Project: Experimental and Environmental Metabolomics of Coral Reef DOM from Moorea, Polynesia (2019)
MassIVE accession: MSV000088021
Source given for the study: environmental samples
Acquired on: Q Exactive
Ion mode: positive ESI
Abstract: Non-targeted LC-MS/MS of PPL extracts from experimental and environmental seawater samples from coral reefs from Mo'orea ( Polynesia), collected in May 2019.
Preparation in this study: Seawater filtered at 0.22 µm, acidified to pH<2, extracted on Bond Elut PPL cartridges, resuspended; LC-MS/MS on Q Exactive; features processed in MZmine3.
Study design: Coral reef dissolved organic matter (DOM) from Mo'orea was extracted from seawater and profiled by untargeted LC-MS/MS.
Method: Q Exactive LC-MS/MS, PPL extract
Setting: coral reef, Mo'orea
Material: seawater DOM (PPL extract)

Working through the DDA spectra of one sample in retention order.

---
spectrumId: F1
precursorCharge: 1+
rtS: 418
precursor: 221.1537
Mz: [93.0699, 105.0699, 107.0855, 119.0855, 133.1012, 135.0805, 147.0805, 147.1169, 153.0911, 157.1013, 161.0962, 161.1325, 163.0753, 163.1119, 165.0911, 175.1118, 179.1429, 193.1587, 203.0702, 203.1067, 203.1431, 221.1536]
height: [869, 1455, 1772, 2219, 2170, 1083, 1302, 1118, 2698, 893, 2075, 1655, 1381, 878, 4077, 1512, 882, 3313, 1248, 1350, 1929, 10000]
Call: C14H21O2+; most likely C14H20O2 as [M+H]+. No structure assigned. Estimated probability 0.91.
Assigned peaks: 221.1536 = precursor; 203.1431 = C14H19O+ loss of H2O; 193.1587 = C13H21O+ loss of CO; 179.1429 = C12H19O+ loss of C2H2O; 175.1118 = C12H15O+ loss of C2H6O; 165.0911 = C10H13O2+ loss of C4H8; 163.1119 = C11H15O+ loss of C3H6O; 163.0753 = C10H11O2+ loss of C4H10; 161.1325 = C12H17+ loss of C2H4O2; 161.0962 = C11H13O+ loss of C3H8O; 157.1013 = C12H13+ loss of C2H8O2; 153.0911 = C9H13O2+ loss of C5H8; 147.1169 = C11H15+ loss of C3H6O2; 147.0805 = C10H11O+ loss of C4H10O; 135.0805 = C9H11O+ loss of C5H10O; 133.1012 = C10H13+ loss of C4H8O2; 119.0855 = C9H11+; 107.0855 = C8H11+; 105.0699 = C8H9+; 93.0699 = C7H9+

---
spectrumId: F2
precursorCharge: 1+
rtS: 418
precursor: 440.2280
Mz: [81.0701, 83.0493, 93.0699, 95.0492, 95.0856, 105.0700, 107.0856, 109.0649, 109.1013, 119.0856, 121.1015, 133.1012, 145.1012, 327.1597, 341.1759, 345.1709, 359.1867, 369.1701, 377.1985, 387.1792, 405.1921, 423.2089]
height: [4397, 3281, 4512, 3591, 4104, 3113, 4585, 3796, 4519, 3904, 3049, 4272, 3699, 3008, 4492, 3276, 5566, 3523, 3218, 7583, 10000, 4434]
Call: Ion formula C22H34NO8+; adduct and structure open. Estimated probability 1.00.
Assigned peaks: 405.1921 = C22H29O7+ loss of H2O + NH3; 387.1792 = C22H27O6+ loss of 2 H2O + NH3; 369.1701 = C22H25O5+ loss of H9NO3; 345.1709 = C20H25O5+ loss of C2H9NO3; 341.1759 = C21H25O4+ loss of CH9NO4; 327.1597 = C20H23O4+; 145.1012 = C11H13+; 133.1012 = C10H13+; 119.0856 = C9H11+; 109.1013 = C8H13+; 109.0649 = C7H9O+; 107.0856 = C8H11+; 105.0700 = C8H9+; 95.0856 = C7H11+; 95.0492 = C6H7O+; 93.0699 = C7H9+; 83.0493 = C5H7O+; 81.0701 = C6H9+

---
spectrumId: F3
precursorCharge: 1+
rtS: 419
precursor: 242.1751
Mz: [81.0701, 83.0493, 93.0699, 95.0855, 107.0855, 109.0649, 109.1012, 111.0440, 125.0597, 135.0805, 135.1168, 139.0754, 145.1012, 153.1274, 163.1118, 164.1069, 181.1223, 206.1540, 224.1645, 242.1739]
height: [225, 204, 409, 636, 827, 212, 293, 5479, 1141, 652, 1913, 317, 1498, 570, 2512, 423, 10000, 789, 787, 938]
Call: Ion formula C13H24NO3+; adduct and structure open. Estimated probability 1.00.
Assigned peaks: 242.1739 = precursor; 224.1645 = C13H22NO2+ loss of H2O; 206.1540 = C13H20NO+ loss of 2 H2O; 181.1223 = C11H17O2+ loss of C2H7NO; 164.1069 = C10H14NO+ loss of C3H10O2; 163.1118 = C11H15O+ loss of C2H9NO2; 153.1274 = C10H17O+ loss of C3H7NO2; 145.1012 = C11H13+ loss of C2H11NO3; 135.1168 = C10H15+; 125.0597 = C7H9O2+; 111.0440 = C6H7O2+; 107.0855 = C8H11+; 95.0855 = C7H11+; 93.0699 = C7H9+

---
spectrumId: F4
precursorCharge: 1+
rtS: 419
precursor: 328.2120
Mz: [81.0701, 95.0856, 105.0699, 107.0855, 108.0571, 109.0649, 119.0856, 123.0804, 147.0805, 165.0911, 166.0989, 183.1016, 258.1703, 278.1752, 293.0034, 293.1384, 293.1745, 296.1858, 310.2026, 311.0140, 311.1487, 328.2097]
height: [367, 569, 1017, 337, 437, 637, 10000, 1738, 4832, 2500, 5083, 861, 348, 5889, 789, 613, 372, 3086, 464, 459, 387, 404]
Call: Tentative composition C17H30NO5+. Estimated probability 0.88.
Assigned peaks: 328.2097 = precursor; 296.1858 = C16H26NO4+ loss of CH4O; 278.1752 = C16H24NO3+ loss of CH6O2; 183.1016 = C10H15O3+; 166.0989 = C10H14O2+•; 165.0911 = C10H13O2+; 147.0805 = C10H11O+; 123.0804 = C8H11O+; 119.0856 = C9H11+; 109.0649 = C7H9O+; 105.0699 = C8H9+; 95.0856 = C7H11+

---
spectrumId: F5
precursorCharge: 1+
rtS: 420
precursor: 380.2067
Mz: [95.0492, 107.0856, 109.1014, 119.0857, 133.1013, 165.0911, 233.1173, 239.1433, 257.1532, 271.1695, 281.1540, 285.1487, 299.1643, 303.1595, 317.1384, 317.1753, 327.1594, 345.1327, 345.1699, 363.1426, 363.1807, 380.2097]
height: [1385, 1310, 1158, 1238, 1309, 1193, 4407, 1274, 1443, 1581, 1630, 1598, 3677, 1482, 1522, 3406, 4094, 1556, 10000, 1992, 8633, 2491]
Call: C20H30NO6+; most likely C20H26O6 as [M+NH4]+. No structure assigned. Estimated probability 0.95.
Assigned peaks: 380.2097 = precursor; 363.1807 = C20H27O6+ loss of NH3; 345.1699 = C20H25O5+ loss of H2O + NH3; 327.1594 = C20H23O4+ loss of 2 H2O + NH3; 317.1753 = C19H25O4+ loss of CH5NO2; 317.1384 = C18H21O5+ loss of C2H9NO; 303.1595 = C18H23O4+ loss of C2H7NO2; 299.1643 = C19H23O3+ loss of CH7NO3; 285.1487 = C18H21O3+ loss of C2H9NO3; 281.1540 = C19H21O2+ loss of CH9NO4; 271.1695 = C18H23O2+; 257.1532 = C17H21O2+; 239.1433 = C17H19O+; 233.1173 = C14H17O3+; 165.0911 = C10H13O2+; 133.1013 = C10H13+; 119.0857 = C9H11+; 109.1014 = C8H13+; 107.0856 = C8H11+; 95.0492 = C6H7O+

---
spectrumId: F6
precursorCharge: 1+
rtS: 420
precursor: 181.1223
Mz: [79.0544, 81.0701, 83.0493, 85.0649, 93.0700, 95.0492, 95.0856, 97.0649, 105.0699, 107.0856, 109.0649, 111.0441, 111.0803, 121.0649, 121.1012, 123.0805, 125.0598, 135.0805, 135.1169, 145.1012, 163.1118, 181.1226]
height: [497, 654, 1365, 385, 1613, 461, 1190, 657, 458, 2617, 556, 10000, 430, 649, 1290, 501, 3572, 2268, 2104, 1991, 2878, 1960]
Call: Ion formula C11H17O2+; adduct and structure open. Estimated probability 1.00.
Assigned peaks: 181.1226 = precursor; 163.1118 = C11H15O+ loss of H2O; 145.1012 = C11H13+ loss of 2 H2O; 135.1169 = C10H15+ loss of CH2O2; 135.0805 = C9H11O+ loss of C2H6O; 125.0598 = C7H9O2+ loss of C4H8; 123.0805 = C8H11O+ loss of C3H6O; 121.0649 = C8H9O+ loss of C3H8O; 111.0803 = C7H11O+ loss of C4H6O; 111.0441 = C6H7O2+ loss of C5H10; 109.0649 = C7H9O+ loss of C4H8O; 107.0856 = C8H11+ loss of C3H6O2; 105.0699 = C8H9+ loss of C3H8O2; 97.0649 = C6H9O+ loss of C5H8O; 95.0856 = C7H11+ loss of C4H6O2; 95.0492 = C6H7O+ loss of C5H10O; 93.0700 = C7H9+ loss of C4H8O2; 83.0493 = C5H7O+ loss of C6H10O; 81.0701 = C6H9+; 79.0544 = C6H7+

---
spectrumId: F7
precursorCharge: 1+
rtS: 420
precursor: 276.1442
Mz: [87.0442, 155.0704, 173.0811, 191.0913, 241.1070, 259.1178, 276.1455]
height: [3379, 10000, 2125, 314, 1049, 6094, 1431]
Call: Ion formula C12H22NO6+; adduct and structure open. Estimated probability 1.00.
Assigned peaks: 276.1455 = precursor; 259.1178 = C12H19O6+ loss of NH3; 241.1070 = C12H17O5+ loss of H2O + NH3; 173.0811 = C8H13O4+; 155.0704 = C8H11O3+; 87.0442 = C4H7O2+

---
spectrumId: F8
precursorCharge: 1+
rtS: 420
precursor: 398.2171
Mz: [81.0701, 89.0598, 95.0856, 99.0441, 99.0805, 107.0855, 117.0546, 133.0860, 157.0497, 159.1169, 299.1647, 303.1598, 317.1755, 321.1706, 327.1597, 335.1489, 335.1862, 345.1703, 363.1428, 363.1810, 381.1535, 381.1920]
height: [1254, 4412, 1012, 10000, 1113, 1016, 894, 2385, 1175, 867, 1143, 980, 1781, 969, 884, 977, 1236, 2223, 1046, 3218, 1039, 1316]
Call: C20H32NO7+; most likely C20H28O7 as [M+NH4]+. No structure assigned. Estimated probability 0.95.
Assigned peaks: 381.1920 = C20H29O7+ loss of NH3; 363.1810 = C20H27O6+ loss of H2O + NH3; 345.1703 = C20H25O5+ loss of 2 H2O + NH3; 335.1862 = C19H27O5+ loss of CH5NO2; 335.1489 = C18H23O6+ loss of C2H9NO; 327.1597 = C20H23O4+ loss of H9NO3; 321.1706 = C18H25O5+ loss of C2H7NO2; 317.1755 = C19H25O4+ loss of CH7NO3; 303.1598 = C18H23O4+ loss of C2H9NO3; 299.1647 = C19H23O3+ loss of CH9NO4; 159.1169 = C12H15+; 157.0497 = C7H9O4+; 133.0860 = C6H13O3+; 117.0546 = C5H9O3+; 107.0855 = C8H11+; 99.0805 = C6H11O+; 99.0441 = C5H7O2+; 95.0856 = C7H11+; 89.0598 = C4H9O2+; 81.0701 = C6H9+

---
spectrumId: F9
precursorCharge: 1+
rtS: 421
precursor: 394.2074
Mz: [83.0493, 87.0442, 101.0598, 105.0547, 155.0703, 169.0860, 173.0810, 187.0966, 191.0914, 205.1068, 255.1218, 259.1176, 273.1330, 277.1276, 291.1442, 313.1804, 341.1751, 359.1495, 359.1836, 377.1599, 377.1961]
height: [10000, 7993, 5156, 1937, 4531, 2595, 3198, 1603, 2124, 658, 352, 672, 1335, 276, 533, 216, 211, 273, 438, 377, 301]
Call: C17H32NO9+; most likely C17H28O9 as [M+NH4]+. No structure assigned. Class: Carboxylic acids and derivatives. Estimated probability 1.00.
Assigned peaks: 291.1442 = C13H23O7+; 273.1330 = C13H21O6+; 259.1176 = C12H19O6+; 205.1068 = C9H17O5+; 191.0914 = C8H15O5+; 187.0966 = C9H15O4+; 173.0810 = C8H13O4+; 169.0860 = C9H13O3+; 155.0703 = C8H11O3+; 105.0547 = C4H9O3+; 101.0598 = C5H9O2+; 87.0442 = C4H7O2+; 83.0493 = C5H7O+
Possible structures for C17H28O9 [M+NH4]+ (probability): CCC(O)CC(=O)OC(C)CC(=O)OC(C)CC(=O)OC(C)CC(=O)O (in silico), p=0.09; COC(=O)CC(C)OC(=O)CC(C)OC(=O)CC(C)OC(=O)CC(C)O (in silico), p=0.03; something else, p=0.88

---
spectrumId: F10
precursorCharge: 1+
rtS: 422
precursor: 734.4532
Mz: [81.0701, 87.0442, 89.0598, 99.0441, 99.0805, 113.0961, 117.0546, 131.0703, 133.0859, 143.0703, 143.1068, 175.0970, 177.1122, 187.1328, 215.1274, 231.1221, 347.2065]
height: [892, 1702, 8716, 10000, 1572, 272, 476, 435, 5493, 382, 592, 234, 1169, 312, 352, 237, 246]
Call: C33H68NO16+; most likely C33H64O16 as [M+NH4]+. No structure assigned. Estimated probability 0.97.
Assigned peaks: 177.1122 = C8H17O4+; 143.1068 = C8H15O2+; 133.0859 = C6H13O3+; 131.0703 = C6H11O3+; 117.0546 = C5H9O3+; 99.0805 = C6H11O+; 99.0441 = C5H7O2+; 89.0598 = C4H9O2+; 87.0442 = C4H7O2+; 81.0701 = C6H9+

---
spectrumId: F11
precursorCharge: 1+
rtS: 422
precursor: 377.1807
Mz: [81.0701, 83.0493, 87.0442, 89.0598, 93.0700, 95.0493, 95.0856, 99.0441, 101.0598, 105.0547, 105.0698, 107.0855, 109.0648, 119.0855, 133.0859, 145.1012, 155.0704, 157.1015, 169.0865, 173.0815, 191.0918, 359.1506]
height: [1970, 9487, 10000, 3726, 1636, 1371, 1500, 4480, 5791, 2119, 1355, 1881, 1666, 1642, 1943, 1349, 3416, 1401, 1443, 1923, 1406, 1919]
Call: Ion formula C17H29O9+; adduct and structure open. Estimated probability 0.96.
Assigned peaks: 191.0918 = C8H15O5+; 173.0815 = C8H13O4+; 169.0865 = C9H13O3+; 157.1015 = C12H13+; 155.0704 = C8H11O3+; 145.1012 = C11H13+; 133.0859 = C6H13O3+; 119.0855 = C9H11+; 109.0648 = C7H9O+; 107.0855 = C8H11+; 105.0698 = C8H9+; 105.0547 = C4H9O3+; 101.0598 = C5H9O2+; 99.0441 = C5H7O2+; 95.0856 = C7H11+; 95.0493 = C6H7O+; 93.0700 = C7H9+; 89.0598 = C4H9O2+; 87.0442 = C4H7O2+; 83.0493 = C5H7O+; 81.0701 = C6H9+

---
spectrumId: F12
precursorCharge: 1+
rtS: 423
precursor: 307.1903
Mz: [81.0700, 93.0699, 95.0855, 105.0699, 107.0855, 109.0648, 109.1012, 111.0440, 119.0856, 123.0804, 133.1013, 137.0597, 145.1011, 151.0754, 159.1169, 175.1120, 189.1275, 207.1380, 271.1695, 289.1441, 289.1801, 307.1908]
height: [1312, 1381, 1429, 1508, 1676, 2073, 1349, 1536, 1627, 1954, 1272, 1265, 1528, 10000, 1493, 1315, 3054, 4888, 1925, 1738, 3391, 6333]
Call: Ion formula C18H27O4+; adduct and structure open. Estimated probability 1.00.
Assigned peaks: 307.1908 = precursor; 289.1801 = C18H25O3+ loss of H2O; 271.1695 = C18H23O2+ loss of 2 H2O; 207.1380 = C13H19O2+; 189.1275 = C13H17O+; 175.1120 = C12H15O+; 159.1169 = C12H15+; 151.0754 = C9H11O2+; 145.1011 = C11H13+; 137.0597 = C8H9O2+; 133.1013 = C10H13+; 123.0804 = C8H11O+; 119.0856 = C9H11+; 111.0440 = C6H7O2+; 109.1012 = C8H13+; 109.0648 = C7H9O+; 107.0855 = C8H11+; 105.0699 = C8H9+; 95.0855 = C7H11+; 93.0699 = C7H9+; 81.0700 = C6H9+

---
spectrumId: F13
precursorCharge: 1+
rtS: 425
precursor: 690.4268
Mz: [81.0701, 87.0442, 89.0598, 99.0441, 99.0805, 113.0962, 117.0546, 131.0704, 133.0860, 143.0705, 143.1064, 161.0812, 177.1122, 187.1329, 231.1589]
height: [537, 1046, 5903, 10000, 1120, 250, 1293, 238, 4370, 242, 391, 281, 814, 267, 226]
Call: C31H64NO15+; most likely C31H60O15 as [M+NH4]+. No structure assigned. Estimated probability 0.99.
Assigned peaks: 177.1122 = C8H17O4+; 133.0860 = C6H13O3+; 117.0546 = C5H9O3+; 99.0805 = C6H11O+; 99.0441 = C5H7O2+; 89.0598 = C4H9O2+; 87.0442 = C4H7O2+; 81.0701 = C6H9+
Possible structures for C31H60O15 [M+NH4]+ (probability): C#CCOCCOCCOCCOCCOCCOCCOCCOCCOCCOCCOCCOCCOCCOCCO, p=0.19; C=CC(=O)OCCOCCOCCOCCOCCOCCOCCOCCOCCOCCOCCOCCOCCOCC, p=0.06; something else, p=0.75

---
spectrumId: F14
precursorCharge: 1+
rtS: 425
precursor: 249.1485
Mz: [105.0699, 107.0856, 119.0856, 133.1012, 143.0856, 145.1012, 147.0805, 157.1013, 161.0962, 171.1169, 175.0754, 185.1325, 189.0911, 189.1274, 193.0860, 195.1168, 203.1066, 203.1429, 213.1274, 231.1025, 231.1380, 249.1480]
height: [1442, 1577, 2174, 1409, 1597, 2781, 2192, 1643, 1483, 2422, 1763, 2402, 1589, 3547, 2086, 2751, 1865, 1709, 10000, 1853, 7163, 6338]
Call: C15H21O3+; most likely C15H20O3 as [M+H]+. No structure assigned. Estimated probability 0.98.
Assigned peaks: 249.1480 = precursor; 231.1380 = C15H19O2+ loss of H2O; 213.1274 = C15H17O+ loss of 2 H2O; 203.1429 = C14H19O+ loss of CH2O2; 203.1066 = C13H15O2+ loss of C2H6O; 195.1168 = C15H15+ loss of 3 H2O; 193.0860 = C11H13O3+ loss of C4H8; 189.1274 = C13H17O+ loss of C2H4O2; 189.0911 = C12H13O2+ loss of C3H8O; 185.1325 = C14H17+ loss of CH2O2 + H2O; 175.0754 = C11H11O2+ loss of C4H10O; 171.1169 = C13H15+ loss of C2H6O3; 161.0962 = C11H13O+ loss of C4H8O2; 157.1013 = C12H13+ loss of C3H8O3; 147.0805 = C10H11O+; 145.1012 = C11H13+; 143.0856 = C11H11+; 133.1012 = C10H13+; 119.0856 = C9H11+; 107.0856 = C8H11+; 105.0699 = C8H9+

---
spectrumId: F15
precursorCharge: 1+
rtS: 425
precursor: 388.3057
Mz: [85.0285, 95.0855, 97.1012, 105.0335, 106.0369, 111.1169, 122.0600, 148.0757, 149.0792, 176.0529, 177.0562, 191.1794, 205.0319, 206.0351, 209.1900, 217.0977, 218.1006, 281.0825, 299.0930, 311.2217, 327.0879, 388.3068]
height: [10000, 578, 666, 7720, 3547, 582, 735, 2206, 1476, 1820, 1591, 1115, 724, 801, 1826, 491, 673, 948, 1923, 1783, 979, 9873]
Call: acylcarnitine; CAR 14:0;O; C21H41NO5; [M+H]+.
Assigned peaks: 388.3068 = precursor; 311.2217 = C18H31O4+ loss of C3H11NO; 209.1900 = C14H25O+; 191.1794 = C14H23+; 148.0757 = C9H10NO+; 122.0600 = C7H8NO+; 111.1169 = C8H15+; 105.0335 = C7H5O+; 97.1012 = C7H13+; 95.0855 = C7H11+; 85.0285 = C4H5O2+

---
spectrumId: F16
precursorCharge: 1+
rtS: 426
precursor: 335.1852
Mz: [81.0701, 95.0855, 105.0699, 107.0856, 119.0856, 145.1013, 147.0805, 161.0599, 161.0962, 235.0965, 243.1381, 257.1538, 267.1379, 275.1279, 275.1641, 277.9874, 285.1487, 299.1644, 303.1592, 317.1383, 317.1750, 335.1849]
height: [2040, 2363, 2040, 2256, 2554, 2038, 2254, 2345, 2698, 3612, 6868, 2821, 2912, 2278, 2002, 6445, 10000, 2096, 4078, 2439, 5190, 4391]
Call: Ion formula C19H27O5+; adduct and structure open. Estimated probability 1.00.
Assigned peaks: 335.1849 = precursor; 317.1750 = C19H25O4+ loss of H2O; 303.1592 = C18H23O4+ loss of CH4O; 299.1644 = C19H23O3+ loss of 2 H2O; 285.1487 = C18H21O3+ loss of CH6O2; 275.1641 = C17H23O3+ loss of C2H4O2; 275.1279 = C16H19O4+ loss of C3H8O; 267.1379 = C18H19O2+ loss of CH8O3; 257.1538 = C17H21O2+ loss of C2H6O3; 243.1381 = C16H19O2+ loss of C3H8O3; 235.0965 = C13H15O4+; 161.0962 = C11H13O+; 161.0599 = C10H9O2+; 147.0805 = C10H11O+; 145.1013 = C11H13+; 119.0856 = C9H11+; 107.0856 = C8H11+; 105.0699 = C8H9+; 95.0855 = C7H11+; 81.0701 = C6H9+

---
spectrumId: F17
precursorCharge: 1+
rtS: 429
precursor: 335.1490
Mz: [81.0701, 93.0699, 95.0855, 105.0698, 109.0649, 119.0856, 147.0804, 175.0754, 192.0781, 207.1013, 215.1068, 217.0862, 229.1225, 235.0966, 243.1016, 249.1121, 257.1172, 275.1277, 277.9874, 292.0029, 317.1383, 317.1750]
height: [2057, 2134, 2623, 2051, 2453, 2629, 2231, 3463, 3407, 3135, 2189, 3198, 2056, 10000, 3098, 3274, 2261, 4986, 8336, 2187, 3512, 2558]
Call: Ion formula C18H23O6+; adduct and structure open. Estimated probability 0.99.
Assigned peaks: 317.1383 = C18H21O5+ loss of H2O; 275.1277 = C16H19O4+ loss of C2H4O2; 257.1172 = C16H17O3+ loss of C2H6O3; 249.1121 = C14H17O4+ loss of C4H6O2; 243.1016 = C15H15O3+ loss of C3H8O3; 235.0966 = C13H15O4+; 229.1225 = C15H17O2+; 217.0862 = C13H13O3+; 215.1068 = C14H15O2+; 207.1013 = C12H15O3+; 192.0781 = C11H12O3+•; 175.0754 = C11H11O2+; 147.0804 = C10H11O+; 119.0856 = C9H11+; 109.0649 = C7H9O+; 105.0698 = C8H9+; 95.0855 = C7H11+; 93.0699 = C7H9+; 81.0701 = C6H9+

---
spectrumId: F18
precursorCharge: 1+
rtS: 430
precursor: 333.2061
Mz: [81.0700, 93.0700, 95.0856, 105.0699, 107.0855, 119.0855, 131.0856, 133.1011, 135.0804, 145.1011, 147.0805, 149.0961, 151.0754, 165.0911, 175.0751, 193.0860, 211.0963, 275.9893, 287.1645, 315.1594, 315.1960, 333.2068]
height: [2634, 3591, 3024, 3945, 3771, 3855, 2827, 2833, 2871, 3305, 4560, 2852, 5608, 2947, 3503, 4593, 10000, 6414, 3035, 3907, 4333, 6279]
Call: Ion formula C20H29O4+; adduct and structure open. Estimated probability 1.00.
Assigned peaks: 333.2068 = precursor; 315.1960 = C20H27O3+ loss of H2O; 287.1645 = C18H23O3+ loss of C2H6O; 211.0963 = C11H15O4+; 193.0860 = C11H13O3+; 175.0751 = C11H11O2+; 165.0911 = C10H13O2+; 151.0754 = C9H11O2+; 149.0961 = C10H13O+; 147.0805 = C10H11O+; 145.1011 = C11H13+; 135.0804 = C9H11O+; 133.1011 = C10H13+; 131.0856 = C10H11+; 119.0855 = C9H11+; 107.0855 = C8H11+; 105.0699 = C8H9+; 95.0856 = C7H11+; 93.0700 = C7H9+; 81.0700 = C6H9+

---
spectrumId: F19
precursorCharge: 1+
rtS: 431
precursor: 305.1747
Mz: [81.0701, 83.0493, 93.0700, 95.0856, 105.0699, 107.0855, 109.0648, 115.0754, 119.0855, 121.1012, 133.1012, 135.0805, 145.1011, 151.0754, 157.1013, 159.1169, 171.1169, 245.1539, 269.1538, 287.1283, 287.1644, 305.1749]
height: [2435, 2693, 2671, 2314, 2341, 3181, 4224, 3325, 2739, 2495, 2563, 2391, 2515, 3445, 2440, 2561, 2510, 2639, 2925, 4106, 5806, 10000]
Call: Ion formula C18H25O4+; adduct and structure open. Estimated probability 1.00.
Assigned peaks: 305.1749 = precursor; 287.1644 = C18H23O3+ loss of H2O; 269.1538 = C18H21O2+ loss of 2 H2O; 245.1539 = C16H21O2+ loss of C2H4O2; 171.1169 = C13H15+; 159.1169 = C12H15+; 157.1013 = C12H13+; 151.0754 = C9H11O2+; 145.1011 = C11H13+; 135.0805 = C9H11O+; 133.1012 = C10H13+; 119.0855 = C9H11+; 115.0754 = C6H11O2+; 109.0648 = C7H9O+; 107.0855 = C8H11+; 105.0699 = C8H9+; 95.0856 = C7H11+; 93.0700 = C7H9+; 83.0493 = C5H7O+; 81.0701 = C6H9+

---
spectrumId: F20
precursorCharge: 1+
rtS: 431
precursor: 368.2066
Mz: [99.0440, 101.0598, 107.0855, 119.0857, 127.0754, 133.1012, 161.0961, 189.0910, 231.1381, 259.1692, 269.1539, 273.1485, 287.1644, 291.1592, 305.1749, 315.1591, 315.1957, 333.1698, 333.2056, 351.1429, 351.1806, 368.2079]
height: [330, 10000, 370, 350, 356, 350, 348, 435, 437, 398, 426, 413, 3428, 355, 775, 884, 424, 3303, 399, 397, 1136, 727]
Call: C19H30NO6+; most likely C19H26O6 as [M+NH4]+. No structure assigned. Estimated probability 0.91.
Assigned peaks: 368.2079 = precursor; 351.1806 = C19H27O6+ loss of NH3; 333.1698 = C19H25O5+ loss of H2O + NH3; 315.1591 = C19H23O4+ loss of 2 H2O + NH3; 305.1749 = C18H25O4+ loss of CH5NO2; 287.1644 = C18H23O3+ loss of CH7NO3; 273.1485 = C17H21O3+ loss of C2H9NO3; 269.1539 = C18H21O2+ loss of CH9NO4; 231.1381 = C15H19O2+; 189.0910 = C12H13O2+; 101.0598 = C5H9O2+
